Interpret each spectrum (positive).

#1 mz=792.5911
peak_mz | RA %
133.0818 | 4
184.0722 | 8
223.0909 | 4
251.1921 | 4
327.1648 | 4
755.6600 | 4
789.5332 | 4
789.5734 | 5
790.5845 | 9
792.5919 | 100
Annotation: Level 3: PC O-38:6 | C46H82NO7P | [M+H]+. Retention time: 11.8 min.
Assigned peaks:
184.0722 C5H15NO4P+
792.5919 precursor

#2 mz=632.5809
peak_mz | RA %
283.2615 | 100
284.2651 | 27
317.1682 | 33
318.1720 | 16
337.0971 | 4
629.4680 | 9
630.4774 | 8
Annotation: C37H78NO6+; most likely C37H74O6 as [M+NH4]+. No structure assigned. Class: Fatty Acyls. Confidence 0.96. Retention time: 11.6 min.
Assigned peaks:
283.2615 C18H35O2+
Ranked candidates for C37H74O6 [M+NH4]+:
CCCCCCCCCCCCCCCC(=O)OCCOCCOCCOCCOCCCCCCCCCCCCC, p=50%
not listed, p=50%

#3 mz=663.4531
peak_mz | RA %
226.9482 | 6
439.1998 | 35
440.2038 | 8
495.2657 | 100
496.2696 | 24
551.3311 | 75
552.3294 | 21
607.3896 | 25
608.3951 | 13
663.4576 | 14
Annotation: [M+H]+, C42H63O4P, c1(OP(=O)(Oc2ccc(C(C)(C)C)cc2C(C)(C)C)Oc2ccc(C(C)(C)C)cc2C(C)(C)C)ccc(C(C)(C)C)cc1C(C)(C)C, Tris(2,4-di-tert-butylphenyl)phosphate [level 2]. Belongs to Organic acids and derivatives / Organic phosphoric acids and derivatives. Retention time: 12.6 min.
Assigned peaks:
439.1998 C26H32O4P+
495.2657 C30H40O4P+
607.3896 C38H56O4P+
608.3951 C38H57O4P+•
663.4576 precursor

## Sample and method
Sample origin: Homo sapiens
Acquired on: maXis
Study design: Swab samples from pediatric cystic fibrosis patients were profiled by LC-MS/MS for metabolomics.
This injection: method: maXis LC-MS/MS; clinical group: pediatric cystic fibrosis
Study: Pediatric CF samples
